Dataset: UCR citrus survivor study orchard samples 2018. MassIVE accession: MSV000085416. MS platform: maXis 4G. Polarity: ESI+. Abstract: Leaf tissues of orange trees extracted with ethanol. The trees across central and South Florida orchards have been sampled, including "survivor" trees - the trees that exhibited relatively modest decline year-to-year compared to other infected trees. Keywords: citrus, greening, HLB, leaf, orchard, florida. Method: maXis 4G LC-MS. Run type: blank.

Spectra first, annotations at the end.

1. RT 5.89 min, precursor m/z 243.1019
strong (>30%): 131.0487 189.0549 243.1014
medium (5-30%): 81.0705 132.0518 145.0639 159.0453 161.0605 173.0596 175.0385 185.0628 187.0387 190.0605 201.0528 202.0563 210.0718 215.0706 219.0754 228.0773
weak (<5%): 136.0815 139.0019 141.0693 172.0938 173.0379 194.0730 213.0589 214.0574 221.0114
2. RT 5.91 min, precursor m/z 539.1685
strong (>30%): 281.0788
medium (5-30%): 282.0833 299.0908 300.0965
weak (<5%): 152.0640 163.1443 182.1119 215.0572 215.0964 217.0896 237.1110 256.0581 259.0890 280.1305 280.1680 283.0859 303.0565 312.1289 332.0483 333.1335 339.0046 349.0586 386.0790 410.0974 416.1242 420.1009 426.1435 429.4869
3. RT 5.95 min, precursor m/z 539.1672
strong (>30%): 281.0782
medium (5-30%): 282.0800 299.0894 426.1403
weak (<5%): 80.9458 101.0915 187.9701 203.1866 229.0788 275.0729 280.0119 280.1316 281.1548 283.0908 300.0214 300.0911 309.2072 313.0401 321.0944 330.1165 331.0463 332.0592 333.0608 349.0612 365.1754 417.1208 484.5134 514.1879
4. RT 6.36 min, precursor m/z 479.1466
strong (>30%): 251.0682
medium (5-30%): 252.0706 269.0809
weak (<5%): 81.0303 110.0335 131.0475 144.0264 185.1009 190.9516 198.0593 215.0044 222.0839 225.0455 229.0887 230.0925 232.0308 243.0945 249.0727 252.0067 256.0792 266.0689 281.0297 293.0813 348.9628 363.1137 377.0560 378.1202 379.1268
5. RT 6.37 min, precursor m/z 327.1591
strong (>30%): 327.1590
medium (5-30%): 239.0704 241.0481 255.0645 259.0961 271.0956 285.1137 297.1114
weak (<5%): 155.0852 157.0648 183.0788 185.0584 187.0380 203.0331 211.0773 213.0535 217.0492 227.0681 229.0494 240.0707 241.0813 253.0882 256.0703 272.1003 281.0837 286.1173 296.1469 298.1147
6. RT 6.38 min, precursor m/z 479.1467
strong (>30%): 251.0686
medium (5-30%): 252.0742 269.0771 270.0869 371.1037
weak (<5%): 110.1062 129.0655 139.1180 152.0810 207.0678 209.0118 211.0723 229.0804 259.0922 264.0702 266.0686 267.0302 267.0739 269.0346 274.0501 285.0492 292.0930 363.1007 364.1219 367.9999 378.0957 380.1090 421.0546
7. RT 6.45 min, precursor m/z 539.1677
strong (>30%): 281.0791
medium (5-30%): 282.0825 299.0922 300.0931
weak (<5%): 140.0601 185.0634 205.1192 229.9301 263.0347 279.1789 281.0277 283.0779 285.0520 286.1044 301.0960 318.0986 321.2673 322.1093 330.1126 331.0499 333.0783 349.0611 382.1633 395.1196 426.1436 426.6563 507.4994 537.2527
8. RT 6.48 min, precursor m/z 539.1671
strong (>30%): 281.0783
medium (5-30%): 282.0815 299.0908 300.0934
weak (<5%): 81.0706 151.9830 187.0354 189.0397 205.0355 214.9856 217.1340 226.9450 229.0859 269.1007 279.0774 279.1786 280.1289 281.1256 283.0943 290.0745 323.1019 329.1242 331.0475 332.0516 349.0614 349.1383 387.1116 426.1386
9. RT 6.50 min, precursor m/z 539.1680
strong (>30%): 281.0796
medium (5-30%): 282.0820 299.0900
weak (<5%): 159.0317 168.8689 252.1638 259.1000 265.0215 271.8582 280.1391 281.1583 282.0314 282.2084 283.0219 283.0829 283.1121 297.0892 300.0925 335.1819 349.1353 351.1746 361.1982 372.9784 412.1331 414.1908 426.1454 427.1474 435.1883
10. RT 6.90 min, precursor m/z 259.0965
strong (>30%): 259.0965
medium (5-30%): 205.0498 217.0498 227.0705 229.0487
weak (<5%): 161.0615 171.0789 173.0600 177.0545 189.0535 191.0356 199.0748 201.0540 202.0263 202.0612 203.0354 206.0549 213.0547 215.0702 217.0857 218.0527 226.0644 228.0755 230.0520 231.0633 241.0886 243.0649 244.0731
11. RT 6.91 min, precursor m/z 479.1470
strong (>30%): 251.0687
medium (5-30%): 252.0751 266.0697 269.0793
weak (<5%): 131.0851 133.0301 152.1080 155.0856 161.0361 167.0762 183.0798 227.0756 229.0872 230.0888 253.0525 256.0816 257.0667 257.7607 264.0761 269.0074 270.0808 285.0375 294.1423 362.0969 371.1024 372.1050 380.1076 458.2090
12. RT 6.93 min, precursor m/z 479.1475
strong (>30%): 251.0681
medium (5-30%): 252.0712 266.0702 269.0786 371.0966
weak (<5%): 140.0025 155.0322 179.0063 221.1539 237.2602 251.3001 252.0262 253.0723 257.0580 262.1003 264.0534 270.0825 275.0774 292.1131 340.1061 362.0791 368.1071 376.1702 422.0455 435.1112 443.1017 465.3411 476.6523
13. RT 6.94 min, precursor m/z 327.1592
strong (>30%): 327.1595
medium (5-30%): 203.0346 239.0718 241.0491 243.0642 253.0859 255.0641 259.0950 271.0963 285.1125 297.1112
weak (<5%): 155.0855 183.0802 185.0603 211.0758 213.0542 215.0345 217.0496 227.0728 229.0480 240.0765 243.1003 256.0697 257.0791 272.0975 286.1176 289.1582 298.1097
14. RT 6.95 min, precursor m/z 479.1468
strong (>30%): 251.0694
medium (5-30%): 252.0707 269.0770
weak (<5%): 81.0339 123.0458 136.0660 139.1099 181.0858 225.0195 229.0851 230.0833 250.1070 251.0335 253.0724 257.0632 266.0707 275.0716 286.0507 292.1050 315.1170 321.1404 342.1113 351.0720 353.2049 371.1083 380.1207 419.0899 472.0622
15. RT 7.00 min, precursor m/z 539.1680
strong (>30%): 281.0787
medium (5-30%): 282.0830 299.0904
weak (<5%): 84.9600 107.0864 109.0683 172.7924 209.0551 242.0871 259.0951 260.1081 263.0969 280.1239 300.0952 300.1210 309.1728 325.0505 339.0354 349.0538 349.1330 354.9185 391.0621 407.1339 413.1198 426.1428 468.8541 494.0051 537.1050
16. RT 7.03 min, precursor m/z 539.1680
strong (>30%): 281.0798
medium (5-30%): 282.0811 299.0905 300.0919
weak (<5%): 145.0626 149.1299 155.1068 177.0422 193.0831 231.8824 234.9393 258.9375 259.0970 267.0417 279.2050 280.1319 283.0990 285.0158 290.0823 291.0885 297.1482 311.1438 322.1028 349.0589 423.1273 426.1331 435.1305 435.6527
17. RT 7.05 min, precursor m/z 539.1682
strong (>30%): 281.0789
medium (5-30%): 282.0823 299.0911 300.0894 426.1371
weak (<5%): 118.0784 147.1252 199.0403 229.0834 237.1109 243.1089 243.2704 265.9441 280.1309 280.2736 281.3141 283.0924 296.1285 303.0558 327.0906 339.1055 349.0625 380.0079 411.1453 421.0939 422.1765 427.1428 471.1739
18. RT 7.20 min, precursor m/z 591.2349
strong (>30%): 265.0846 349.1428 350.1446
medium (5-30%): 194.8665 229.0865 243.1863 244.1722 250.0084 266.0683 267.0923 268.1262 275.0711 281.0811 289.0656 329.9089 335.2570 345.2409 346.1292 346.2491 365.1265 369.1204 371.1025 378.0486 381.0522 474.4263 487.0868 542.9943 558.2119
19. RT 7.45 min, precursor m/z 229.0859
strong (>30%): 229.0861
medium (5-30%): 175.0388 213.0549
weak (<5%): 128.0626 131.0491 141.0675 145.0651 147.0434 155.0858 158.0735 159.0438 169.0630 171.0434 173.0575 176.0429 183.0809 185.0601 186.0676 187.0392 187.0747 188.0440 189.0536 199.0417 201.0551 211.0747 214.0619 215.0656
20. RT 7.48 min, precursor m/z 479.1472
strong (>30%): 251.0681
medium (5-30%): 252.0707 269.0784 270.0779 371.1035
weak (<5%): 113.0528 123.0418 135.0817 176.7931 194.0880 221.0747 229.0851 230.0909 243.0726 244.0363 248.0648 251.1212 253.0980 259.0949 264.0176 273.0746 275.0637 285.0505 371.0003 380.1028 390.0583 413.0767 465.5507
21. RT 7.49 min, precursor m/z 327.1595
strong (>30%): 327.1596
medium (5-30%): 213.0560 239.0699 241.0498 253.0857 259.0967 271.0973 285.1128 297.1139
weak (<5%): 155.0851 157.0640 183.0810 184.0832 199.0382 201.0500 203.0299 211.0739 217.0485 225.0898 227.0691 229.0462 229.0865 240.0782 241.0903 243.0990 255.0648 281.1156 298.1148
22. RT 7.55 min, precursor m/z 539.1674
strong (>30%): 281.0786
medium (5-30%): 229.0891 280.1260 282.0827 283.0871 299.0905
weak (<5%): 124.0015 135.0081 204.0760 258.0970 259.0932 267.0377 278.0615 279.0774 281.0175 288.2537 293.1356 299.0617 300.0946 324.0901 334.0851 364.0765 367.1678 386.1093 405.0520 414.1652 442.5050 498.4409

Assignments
1 (243.1019): Ion formula C15H15O3+; adduct and structure open. Class: Coumarins and derivatives. Confidence 1.00.
2 (539.1685): Ion formula C30H28NaO8+; adduct and structure open.
3 (539.1672): Ion formula C30H28NaO8+; adduct and structure open.
4 (479.1466): Ion formula C28H24NaO6+; adduct and structure open. Class: Coumarins and derivatives.
5 (327.1591): Ion C20H23O4+, likely [M+H]+ of C20H22O4; structure open.
Chance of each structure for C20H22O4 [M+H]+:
  29% Dentatin, C=CC(C)(C)c1c2c(c(OC)c3ccc(=O)oc13)C=CC(C)(C)O2
  17% C=CC(C)(C)c1c(OC)c2c(c3ccc(=O)oc13)OC(C)(C)C=C2
  54% none of these
6 (479.1467): Ion formula C28H24NaO6+; adduct and structure open.
7 (539.1677): Ion formula C30H28NaO8+; adduct and structure open.
8 (539.1671): Ion formula C30H28NaO8+; adduct and structure open. Confidence 0.99.
9 (539.1680): Ion formula C30H28NaO8+; adduct and structure open. Confidence 0.99.
10 (259.0965): Ion formula C15H15O4+; adduct and structure open. Class: Coumarins and derivatives. Confidence 1.00.
11 (479.1470): Ion formula C28H24NaO6+; adduct and structure open. Class: Coumarins and derivatives. Confidence 0.99.
12 (479.1475): Ion formula C28H24NaO6+; adduct and structure open. Class: Coumarins and derivatives. Confidence 0.99.
13 (327.1592): Ion C20H23O4+, likely [M+H]+ of C20H22O4; structure open.
Chance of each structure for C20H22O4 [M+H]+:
  29% Dentatin, C=CC(C)(C)c1c2c(c(OC)c3ccc(=O)oc13)C=CC(C)(C)O2
  17% C=CC(C)(C)c1c(OC)c2c(c3ccc(=O)oc13)OC(C)(C)C=C2
  54% none of these
14 (479.1468): Ion formula C28H24NaO6+; adduct and structure open. Class: Coumarins and derivatives. Confidence 0.99.
15 (539.1680): Ion formula C30H28NaO8+; adduct and structure open.
16 (539.1680): Ion formula C30H28NaO8+; adduct and structure open.
17 (539.1682): Ion formula C30H28NaO8+; adduct and structure open. Confidence 0.99.
18 (591.2349): Best formula C33H35FN2O5S as [M+H]+; not identified further.
19 (229.0859): Ion formula C14H13O3+; adduct and structure open. Class: Coumarins and derivatives. Confidence 1.00.
20 (479.1472): Ion formula C28H24NaO6+; adduct and structure open. Class: Coumarins and derivatives.
21 (327.1595): Ion C20H23O4+, likely [M+H]+ of C20H22O4; structure open.
Chance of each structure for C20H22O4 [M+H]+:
  29% Dentatin, C=CC(C)(C)c1c2c(c(OC)c3ccc(=O)oc13)C=CC(C)(C)O2
  17% C=CC(C)(C)c1c(OC)c2c(c3ccc(=O)oc13)OC(C)(C)C=C2
  54% none of these
22 (539.1674): Ion formula C30H28NaO8+; adduct and structure open.
